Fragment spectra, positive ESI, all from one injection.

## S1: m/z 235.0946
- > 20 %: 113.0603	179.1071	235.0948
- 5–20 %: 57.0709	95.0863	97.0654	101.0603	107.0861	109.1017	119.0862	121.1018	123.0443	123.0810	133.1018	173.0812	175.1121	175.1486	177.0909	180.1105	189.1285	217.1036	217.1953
Composition C11H16NaO4+; not identified further. Another ion of the same compound would help confirm this. Confidence 0.92. tR 10.9 min.
Assigned peaks: 57.0709 C4H9+; 95.0863 C7H11+; 97.0654 C6H9O+; 101.0603 C5H9O2+; 107.0861 C8H11+; 109.1017 C8H13+; 113.0603 C6H9O2+; 119.0862 C9H11+; 121.1018 C9H13+; 123.0443 C7H7O2+; 133.1018 C10H13+; 173.0812 C8H13O4+ (loss of C3H3Na); 235.0948 C11H16NaO4+ (precursor)

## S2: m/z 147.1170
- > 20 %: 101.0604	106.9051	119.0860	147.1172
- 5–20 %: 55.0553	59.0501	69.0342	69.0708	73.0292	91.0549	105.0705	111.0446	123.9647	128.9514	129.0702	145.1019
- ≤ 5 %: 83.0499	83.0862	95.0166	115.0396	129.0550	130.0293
Composition C11H15+; not identified further. Confidence 1.00. tR 11.1 min.
Assigned peaks: 55.0553 C4H7+ (loss of C7H8); 69.0708 C5H9+ (loss of C6H6); 83.0862 C6H11+ (loss of C5H4); 91.0549 C7H7+ (loss of C4H8); 105.0705 C8H9+ (loss of C3H6); 119.0860 C9H11+ (loss of C2H4); 147.1172 C11H15+ (precursor)

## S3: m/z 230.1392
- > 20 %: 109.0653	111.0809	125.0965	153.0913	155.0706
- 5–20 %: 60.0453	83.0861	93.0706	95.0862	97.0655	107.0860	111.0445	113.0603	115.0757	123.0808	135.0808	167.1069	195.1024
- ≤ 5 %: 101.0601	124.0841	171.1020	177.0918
Composition C11H20NO4+; not identified further. Confidence 1.00. tR 10.9 min.
Assigned peaks: 83.0861 C6H11+; 93.0706 C7H9+; 95.0862 C7H11+; 97.0655 C6H9O+; 101.0601 C5H9O2+; 107.0860 C8H11+; 109.0653 C7H9O+; 111.0445 C6H7O2+; 111.0809 C7H11O+; 113.0603 C6H9O2+; 115.0757 C6H11O2+; 125.0965 C8H13O+; 135.0808 C9H11O+ (loss of C2H9NO3); 153.0913 C9H13O2+ (loss of C2H7NO2); 155.0706 C8H11O3+ (loss of C3H9NO); 167.1069 C10H15O2+ (loss of CH5NO2); 171.1020 C9H15O3+ (loss of C2H5NO); 177.0918 C11H13O2+ (loss of 2 H2O + NH3); 195.1024 C11H15O3+ (loss of H2O + NH3)

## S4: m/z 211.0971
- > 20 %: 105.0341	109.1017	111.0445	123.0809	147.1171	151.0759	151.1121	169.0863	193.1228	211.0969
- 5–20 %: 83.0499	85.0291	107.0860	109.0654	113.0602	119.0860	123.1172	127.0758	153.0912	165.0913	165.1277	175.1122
Ion C11H15O4+, likely [M+H]+ of C11H14O4; structure open. Confidence 0.95. tR 11.2 min.
Assigned peaks: 83.0499 C5H7O+; 85.0291 C4H5O2+; 105.0341 C7H5O+; 107.0860 C8H11+; 109.0654 C7H9O+; 109.1017 C8H13+; 111.0445 C6H7O2+; 113.0602 C6H9O2+ (loss of C5H6O2); 119.0860 C9H11+ (loss of C2H4O4); 123.1172 C9H15+ (loss of C2O4); 127.0758 C7H11O2+ (loss of C4H4O2); 151.0759 C9H11O2+ (loss of C2H4O2); 153.0912 C9H13O2+ (loss of C2H2O2); 165.0913 C10H13O2+ (loss of CH2O2); 169.0863 C9H13O3+ (loss of C2H2O); 211.0969 C11H15O4+ (precursor)

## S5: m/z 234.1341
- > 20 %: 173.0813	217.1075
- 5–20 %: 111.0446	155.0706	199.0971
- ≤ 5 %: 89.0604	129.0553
Composition C10H20NO5+; not identified further. Confidence 1.00. tR 11.1 min.
Assigned peaks: 89.0604 C4H9O2+; 111.0446 C6H7O2+; 155.0706 C8H11O3+ (loss of C2H9NO2); 173.0813 C8H13O4+ (loss of C2H7NO); 199.0971 C10H15O4+ (loss of H2O + NH3); 217.1075 C10H17O5+ (loss of NH3)

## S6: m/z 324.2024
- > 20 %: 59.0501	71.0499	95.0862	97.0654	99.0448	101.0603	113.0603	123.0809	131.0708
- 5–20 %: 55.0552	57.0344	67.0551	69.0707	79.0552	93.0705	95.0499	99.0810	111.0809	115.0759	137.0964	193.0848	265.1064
Ion C14H30NO7+, likely [M+NH4]+ of C14H26O7; structure open. Confidence 0.92. tR 10.9 min.
Assigned peaks: 55.0552 C4H7+; 57.0344 C3H5O+; 59.0501 C3H7O+; 67.0551 C5H7+; 69.0707 C5H9+; 71.0499 C4H7O+; 79.0552 C6H7+; 93.0705 C7H9+; 95.0499 C6H7O+; 95.0862 C7H11+; 97.0654 C6H9O+; 99.0448 C5H7O2+; 99.0810 C6H11O+; 101.0603 C5H9O2+; 111.0809 C7H11O+; 113.0603 C6H9O2+; 115.0759 C6H11O2+; 131.0708 C6H11O3+; 137.0964 C9H13O+

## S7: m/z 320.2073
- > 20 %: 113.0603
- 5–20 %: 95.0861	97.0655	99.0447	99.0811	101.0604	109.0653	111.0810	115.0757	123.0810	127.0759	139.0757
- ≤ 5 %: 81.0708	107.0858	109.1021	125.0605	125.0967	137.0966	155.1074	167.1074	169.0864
Ion C15H30NO6+, likely [M+NH4]+ of C15H26O6; structure open. Confidence 0.96. tR 11.0 min.
Possible structures for C15H26O6 [M+NH4]+ (probability): CC1(C)OCC(C2OC(C)(C)OC2C2COC(C)(C)O2)O1 0.11; not listed 0.89
Assigned peaks: 95.0861 C7H11+; 97.0655 C6H9O+; 99.0447 C5H7O2+; 99.0811 C6H11O+; 101.0604 C5H9O2+; 107.0858 C8H11+; 109.0653 C7H9O+; 111.0810 C7H11O+; 113.0603 C6H9O2+; 115.0757 C6H11O2+; 125.0967 C8H13O+; 127.0759 C7H11O2+; 137.0966 C9H13O+; 139.0757 C8H11O2+

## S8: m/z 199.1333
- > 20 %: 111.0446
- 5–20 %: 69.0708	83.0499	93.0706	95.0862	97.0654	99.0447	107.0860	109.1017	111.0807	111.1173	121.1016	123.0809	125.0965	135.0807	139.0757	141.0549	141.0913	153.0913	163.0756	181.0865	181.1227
Composition C11H19O3+; not identified further. Confidence 1.00. tR 11.0 min.
Assigned peaks: 69.0708 C5H9+; 83.0499 C5H7O+; 93.0706 C7H9+; 95.0862 C7H11+; 97.0654 C6H9O+; 99.0447 C5H7O2+; 107.0860 C8H11+ (loss of C3H8O3); 109.1017 C8H13+ (loss of C3H6O3); 111.0446 C6H7O2+ (loss of C5H12O); 111.0807 C7H11O+ (loss of C4H8O2); 111.1173 C8H15+ (loss of C3H4O3); 121.1016 C9H13+ (loss of C2H6O3); 125.0965 C8H13O+ (loss of C3H6O2); 135.0807 C9H11O+ (loss of C2H8O2); 139.0757 C8H11O2+ (loss of C3H8O); 141.0549 C7H9O3+ (loss of C4H10); 141.0913 C8H13O2+ (loss of C3H6O); 153.0913 C9H13O2+ (loss of C2H6O); 181.1227 C11H17O2+ (loss of H2O)

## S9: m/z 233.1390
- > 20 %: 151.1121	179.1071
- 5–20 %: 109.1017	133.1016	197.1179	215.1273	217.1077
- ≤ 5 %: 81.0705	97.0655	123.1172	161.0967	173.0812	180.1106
Ion C11H21O5+, likely [M+H]+ of C11H20O5; structure open. Confidence 0.90. tR 10.9 min.
Possible structures for C11H20O5 [M+H]+ (probability): 3-hydroxyundecanedioic acid, O=C(O)CCCCCCCC(O)CC(=O)O 0.45; not listed 0.55
Assigned peaks: 109.1017 C8H13+; 133.1016 C10H13+; 151.1121 C10H15O+ (loss of CH6O4); 179.1071 C11H15O2+ (loss of 3 H2O); 197.1179 C11H17O3+ (loss of 2 H2O); 217.1077 C10H17O5+ (loss of CH4)

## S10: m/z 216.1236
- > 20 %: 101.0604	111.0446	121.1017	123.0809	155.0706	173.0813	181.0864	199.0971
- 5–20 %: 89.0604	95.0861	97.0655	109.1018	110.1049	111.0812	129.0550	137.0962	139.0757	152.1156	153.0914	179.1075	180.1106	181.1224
Composition C10H18NO4+; not identified further. Confidence 1.00. tR 10.9 min.
Assigned peaks: 89.0604 C4H9O2+; 95.0861 C7H11+; 97.0655 C6H9O+; 101.0604 C5H9O2+; 109.1018 C8H13+; 111.0446 C6H7O2+; 111.0812 C7H11O+; 121.1017 C9H13+ (loss of CH5NO4); 129.0550 C6H9O3+ (loss of C4H9NO); 137.0962 C9H13O+ (loss of CH5NO3); 139.0757 C8H11O2+ (loss of C2H7NO2); 153.0914 C9H13O2+ (loss of CH5NO2); 155.0706 C8H11O3+ (loss of C2H7NO); 173.0813 C8H13O4+ (loss of C2H5N); 181.0864 C10H13O3+ (loss of H2O + NH3); 199.0971 C10H15O4+ (loss of NH3)

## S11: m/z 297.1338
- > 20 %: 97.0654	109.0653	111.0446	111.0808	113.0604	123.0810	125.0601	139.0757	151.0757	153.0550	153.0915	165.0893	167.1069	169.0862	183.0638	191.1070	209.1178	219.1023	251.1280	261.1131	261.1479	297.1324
No confident match or formula. tR 11.2 min.

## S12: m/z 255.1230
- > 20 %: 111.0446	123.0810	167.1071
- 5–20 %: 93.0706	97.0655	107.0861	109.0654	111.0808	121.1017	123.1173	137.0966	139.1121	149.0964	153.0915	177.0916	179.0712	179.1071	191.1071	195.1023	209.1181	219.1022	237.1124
Composition C13H19O5+; not identified further. Confidence 0.99. tR 11.2 min.
Assigned peaks: 93.0706 C7H9+; 97.0655 C6H9O+; 107.0861 C8H11+; 109.0654 C7H9O+; 111.0446 C6H7O2+; 111.0808 C7H11O+; 121.1017 C9H13+; 123.1173 C9H15+; 137.0966 C9H13O+; 139.1121 C9H15O+; 149.0964 C10H13O+; 153.0915 C9H13O2+; 167.1071 C10H15O2+ (loss of C3H4O3); 177.0916 C11H13O2+ (loss of C2H6O3); 179.0712 C10H11O3+ (loss of C3H8O2); 179.1071 C11H15O2+ (loss of C2H4O3); 191.1071 C12H15O2+ (loss of CH2O2 + H2O); 195.1023 C11H15O3+ (loss of C2H4O2); 209.1181 C12H17O3+ (loss of CH2O2); 219.1022 C13H15O3+ (loss of 2 H2O); 237.1124 C13H17O4+ (loss of H2O)

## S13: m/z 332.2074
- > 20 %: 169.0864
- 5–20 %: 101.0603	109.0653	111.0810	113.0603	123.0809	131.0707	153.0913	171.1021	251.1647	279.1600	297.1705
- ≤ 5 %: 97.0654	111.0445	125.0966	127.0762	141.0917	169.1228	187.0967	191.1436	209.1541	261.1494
Composition C16H30NO6+; not identified further. Confidence 0.98. tR 11.2 min.
Assigned peaks: 97.0654 C6H9O+; 101.0603 C5H9O2+; 109.0653 C7H9O+; 111.0810 C7H11O+; 113.0603 C6H9O2+; 131.0707 C6H11O3+; 153.0913 C9H13O2+; 169.0864 C9H13O3+; 171.1021 C9H15O3+; 191.1436 C13H19O+; 209.1541 C13H21O2+; 251.1647 C15H23O3+ (loss of CH7NO3); 261.1494 C16H21O3+ (loss of H9NO3); 279.1600 C16H23O4+ (loss of 2 H2O + NH3); 297.1705 C16H25O5+ (loss of H2O + NH3)

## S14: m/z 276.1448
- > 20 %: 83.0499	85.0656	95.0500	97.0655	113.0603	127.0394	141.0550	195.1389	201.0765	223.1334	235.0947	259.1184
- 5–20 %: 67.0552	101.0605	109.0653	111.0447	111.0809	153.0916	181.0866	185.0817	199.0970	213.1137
Ion C12H22NO6+, likely [M+NH4]+ of C12H18O6; structure open. Confidence 0.96. tR 11.1 min.
Assigned peaks: 67.0552 C5H7+; 83.0499 C5H7O+; 85.0656 C5H9O+; 95.0500 C6H7O+; 97.0655 C6H9O+; 101.0605 C5H9O2+; 109.0653 C7H9O+; 111.0447 C6H7O2+; 111.0809 C7H11O+; 113.0603 C6H9O2+; 127.0394 C6H7O3+; 141.0550 C7H9O3+; 153.0916 C9H13O2+; 181.0866 C10H13O3+ (loss of C2H9NO3); 185.0817 C9H13O4+ (loss of C3H9NO2); 199.0970 C10H15O4+ (loss of C2H7NO2); 201.0765 C9H13O5+ (loss of C3H9NO); 213.1137 C11H17O4+ (loss of CH5NO2); 259.1184 C12H19O6+ (loss of NH3)

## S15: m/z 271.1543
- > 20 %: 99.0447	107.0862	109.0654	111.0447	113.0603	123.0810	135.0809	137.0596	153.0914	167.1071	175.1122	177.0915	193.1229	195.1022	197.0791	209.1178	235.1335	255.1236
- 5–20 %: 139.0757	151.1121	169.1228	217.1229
Ion C14H23O5+, likely [M+H]+ of C14H22O5; structure open. Confidence 0.84. tR 11.0 min.
Assigned peaks: 99.0447 C5H7O2+; 107.0862 C8H11+; 109.0654 C7H9O+; 111.0447 C6H7O2+; 113.0603 C6H9O2+; 135.0809 C9H11O+; 137.0596 C8H9O2+; 139.0757 C8H11O2+; 151.1121 C10H15O+; 153.0914 C9H13O2+; 167.1071 C10H15O2+; 169.1228 C10H17O2+; 175.1122 C12H15O+ (loss of C2H8O4); 177.0915 C11H13O2+ (loss of C3H10O3); 193.1229 C12H17O2+ (loss of C2H6O3); 195.1022 C11H15O3+ (loss of C3H8O2); 209.1178 C12H17O3+ (loss of C2H6O2); 217.1229 C14H17O2+ (loss of 3 H2O); 235.1335 C14H19O3+ (loss of 2 H2O); 255.1236 C13H19O5+ (loss of CH4)

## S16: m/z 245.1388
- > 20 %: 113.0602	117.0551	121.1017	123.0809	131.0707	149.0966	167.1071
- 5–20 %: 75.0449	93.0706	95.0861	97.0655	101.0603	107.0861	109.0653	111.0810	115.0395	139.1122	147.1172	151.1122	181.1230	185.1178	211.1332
Ion C12H21O5+, likely [M+H]+ of C12H20O5; structure open. Confidence 0.84. tR 11.2 min.
Assigned peaks: 75.0449 C3H7O2+; 93.0706 C7H9+; 95.0861 C7H11+; 97.0655 C6H9O+; 101.0603 C5H9O2+; 107.0861 C8H11+; 109.0653 C7H9O+; 111.0810 C7H11O+; 113.0602 C6H9O2+; 115.0395 C5H7O3+; 117.0551 C5H9O3+; 121.1017 C9H13+; 131.0707 C6H11O3+; 139.1122 C9H15O+; 147.1172 C11H15+ (loss of CH6O5); 149.0966 C10H13O+ (loss of C2H8O4); 151.1122 C10H15O+ (loss of C2H6O4); 167.1071 C10H15O2+ (loss of C2H6O3); 181.1230 C11H17O2+ (loss of CH2O2 + H2O); 185.1178 C10H17O3+ (loss of C2H4O2)

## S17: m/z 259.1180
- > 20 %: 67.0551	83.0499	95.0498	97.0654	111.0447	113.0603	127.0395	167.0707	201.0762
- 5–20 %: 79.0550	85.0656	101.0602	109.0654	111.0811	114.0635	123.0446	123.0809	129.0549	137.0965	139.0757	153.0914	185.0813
Composition C12H19O6+; not identified further. Confidence 0.94. tR 11.1 min.
Assigned peaks: 67.0551 C5H7+; 79.0550 C6H7+; 83.0499 C5H7O+; 85.0656 C5H9O+; 95.0498 C6H7O+; 97.0654 C6H9O+; 101.0602 C5H9O2+; 109.0654 C7H9O+; 111.0447 C6H7O2+; 111.0811 C7H11O+; 113.0603 C6H9O2+; 123.0446 C7H7O2+; 127.0395 C6H7O3+; 129.0549 C6H9O3+; 137.0965 C9H13O+; 139.0757 C8H11O2+; 153.0914 C9H13O2+; 167.0707 C9H11O3+ (loss of C3H8O3); 185.0813 C9H13O4+ (loss of C3H6O2); 201.0762 C9H13O5+ (loss of C3H6O)

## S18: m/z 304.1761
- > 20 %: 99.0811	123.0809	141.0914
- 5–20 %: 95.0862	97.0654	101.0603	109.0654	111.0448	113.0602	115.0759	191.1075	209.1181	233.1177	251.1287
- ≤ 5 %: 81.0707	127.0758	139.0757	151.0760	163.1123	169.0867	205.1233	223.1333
Ion C14H26NO6+, likely [M+NH4]+ of C14H22O6; structure open. Confidence 0.96. tR 10.8 min.
Assigned peaks: 81.0707 C6H9+; 95.0862 C7H11+; 97.0654 C6H9O+; 99.0811 C6H11O+; 101.0603 C5H9O2+; 109.0654 C7H9O+; 111.0448 C6H7O2+; 113.0602 C6H9O2+; 115.0759 C6H11O2+; 141.0914 C8H13O2+; 191.1075 C12H15O2+; 205.1233 C13H17O2+ (loss of CH9NO4); 209.1181 C12H17O3+ (loss of C2H9NO3); 233.1177 C14H17O3+ (loss of H9NO3); 251.1287 C14H19O4+ (loss of 2 H2O + NH3)

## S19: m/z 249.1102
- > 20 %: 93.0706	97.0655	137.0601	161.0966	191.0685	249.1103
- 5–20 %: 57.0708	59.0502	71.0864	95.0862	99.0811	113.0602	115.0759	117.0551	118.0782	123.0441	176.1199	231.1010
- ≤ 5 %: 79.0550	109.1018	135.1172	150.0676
Ion C12H18NaO4+, likely [M+Na]+ of C12H18O4; structure open. Confidence 0.92. tR 10.8 min.
Assigned peaks: 57.0708 C4H9+; 59.0502 C3H7O+; 71.0864 C5H11+; 79.0550 C6H7+; 93.0706 C7H9+; 95.0862 C7H11+; 97.0655 C6H9O+; 99.0811 C6H11O+; 109.1018 C8H13+; 113.0602 C6H9O2+; 115.0759 C6H11O2+; 117.0551 C5H9O3+; 123.0441 C7H7O2+; 135.1172 C10H15+; 137.0601 C8H9O2+; 161.0966 C11H13O+ (loss of CH5NaO3); 191.0685 C9H12NaO3+ (loss of C3H6O); 231.1010 C12H16NaO3+ (loss of H2O); 249.1103 C12H18NaO4+ (precursor)

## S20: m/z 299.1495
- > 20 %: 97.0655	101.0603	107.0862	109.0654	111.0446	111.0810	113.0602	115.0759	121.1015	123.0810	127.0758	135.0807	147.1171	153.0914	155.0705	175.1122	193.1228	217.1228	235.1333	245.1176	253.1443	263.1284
Composition C15H23O6+; not identified further. Confidence 1.00. tR 10.9 min.
Assigned peaks: 97.0655 C6H9O+; 101.0603 C5H9O2+; 107.0862 C8H11+; 109.0654 C7H9O+; 111.0446 C6H7O2+; 111.0810 C7H11O+; 113.0602 C6H9O2+; 115.0759 C6H11O2+; 121.1015 C9H13+; 127.0758 C7H11O2+; 135.0807 C9H11O+; 147.1171 C11H15+; 153.0914 C9H13O2+; 155.0705 C8H11O3+; 175.1122 C12H15O+; 193.1228 C12H17O2+; 217.1228 C14H17O2+ (loss of CH6O4); 235.1333 C14H19O3+ (loss of CH2O2 + H2O); 245.1176 C15H17O3+ (loss of 3 H2O); 253.1443 C14H21O4+ (loss of CH2O2); 263.1284 C15H19O4+ (loss of 2 H2O)

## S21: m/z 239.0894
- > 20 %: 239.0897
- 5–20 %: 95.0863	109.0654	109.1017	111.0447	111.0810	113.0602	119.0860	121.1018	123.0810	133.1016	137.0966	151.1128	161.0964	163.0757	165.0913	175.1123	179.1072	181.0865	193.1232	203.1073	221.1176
Composition C10H16NaO5+; not identified further. Another ion of the same compound would help confirm this. Confidence 0.98. tR 11.1 min.
Assigned peaks: 95.0863 C7H11+; 109.0654 C7H9O+; 109.1017 C8H13+; 111.0447 C6H7O2+; 111.0810 C7H11O+; 113.0602 C6H9O2+; 119.0860 C9H11+; 121.1018 C9H13+; 137.0966 C9H13O+; 163.0757 C10H11O2+ (loss of H5NaO3); 165.0913 C10H13O2+ (loss of H3NaO3); 181.0865 C10H13O3+ (loss of H3NaO2); 239.0897 C10H16NaO5+ (precursor)

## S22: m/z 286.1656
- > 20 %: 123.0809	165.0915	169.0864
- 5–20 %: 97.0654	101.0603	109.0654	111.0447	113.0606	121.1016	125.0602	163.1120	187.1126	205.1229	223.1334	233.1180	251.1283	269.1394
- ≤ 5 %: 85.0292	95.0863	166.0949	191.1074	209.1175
Ion C14H24NO5+, likely [M+NH4]+ of C14H20O5; structure open. Confidence 0.97. tR 11.2 min.
Assigned peaks: 97.0654 C6H9O+; 101.0603 C5H9O2+; 109.0654 C7H9O+; 111.0447 C6H7O2+; 113.0606 C6H9O2+; 121.1016 C9H13+; 125.0602 C7H9O2+; 163.1120 C11H15O+; 165.0915 C10H13O2+; 169.0864 C9H13O3+; 187.1126 C13H15O+ (loss of CH9NO4); 191.1074 C12H15O2+ (loss of C2H9NO3); 205.1229 C13H17O2+ (loss of CH7NO3); 223.1334 C13H19O3+ (loss of CH5NO2); 233.1180 C14H17O3+ (loss of 2 H2O + NH3); 251.1283 C14H19O4+ (loss of H2O + NH3); 269.1394 C14H21O5+ (loss of NH3)

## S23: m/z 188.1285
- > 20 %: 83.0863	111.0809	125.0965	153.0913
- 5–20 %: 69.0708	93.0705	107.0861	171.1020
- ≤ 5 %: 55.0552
Composition C9H18NO3+; not identified further. Class: Lactones. Confidence 1.00. tR 11.0 min.
Assigned peaks: 69.0708 C5H9+; 83.0863 C6H11+; 93.0705 C7H9+ (loss of C2H9NO3); 107.0861 C8H11+ (loss of CH7NO3); 111.0809 C7H11O+ (loss of C2H7NO2); 125.0965 C8H13O+ (loss of CH5NO2); 153.0913 C9H13O2+ (loss of H2O + NH3); 171.1020 C9H15O3+ (loss of NH3)

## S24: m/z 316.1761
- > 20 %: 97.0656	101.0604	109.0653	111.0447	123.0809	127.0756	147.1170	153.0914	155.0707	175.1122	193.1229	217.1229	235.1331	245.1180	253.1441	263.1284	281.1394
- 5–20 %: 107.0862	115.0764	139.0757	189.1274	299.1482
Composition C15H26NO6+; not identified further. Confidence 1.00. tR 10.9 min.
Assigned peaks: 97.0656 C6H9O+; 101.0604 C5H9O2+; 107.0862 C8H11+; 109.0653 C7H9O+; 111.0447 C6H7O2+; 115.0764 C6H11O2+; 127.0756 C7H11O2+; 139.0757 C8H11O2+; 147.1170 C11H15+; 153.0914 C9H13O2+; 155.0707 C8H11O3+; 175.1122 C12H15O+; 193.1229 C12H17O2+; 217.1229 C14H17O2+ (loss of CH9NO4); 235.1331 C14H19O3+ (loss of CH7NO3); 245.1180 C15H17O3+ (loss of H9NO3); 253.1441 C14H21O4+ (loss of CH5NO2); 263.1284 C15H19O4+ (loss of 2 H2O + NH3); 281.1394 C15H21O5+ (loss of H2O + NH3)

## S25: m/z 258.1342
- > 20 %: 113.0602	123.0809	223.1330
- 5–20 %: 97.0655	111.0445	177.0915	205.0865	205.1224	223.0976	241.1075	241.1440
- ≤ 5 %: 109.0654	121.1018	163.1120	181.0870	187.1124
Ion C12H20NO5+, likely [M+NH4]+ of C12H16O5; structure open. Confidence 0.90. tR 11.0 min.
Assigned peaks: 97.0655 C6H9O+; 109.0654 C7H9O+; 111.0445 C6H7O2+; 113.0602 C6H9O2+; 177.0915 C11H13O2+ (loss of CH7NO3); 205.0865 C12H13O3+ (loss of 2 H2O + NH3); 223.0976 C12H15O4+ (loss of H2O + NH3); 241.1075 C12H17O5+ (loss of NH3)

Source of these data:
Source given for the study: C57BL/6
Acquired on: Q-Exactive
Study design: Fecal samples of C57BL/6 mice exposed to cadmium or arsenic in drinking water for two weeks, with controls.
Method: nanoLC Q-Exactive positive DDA
Study: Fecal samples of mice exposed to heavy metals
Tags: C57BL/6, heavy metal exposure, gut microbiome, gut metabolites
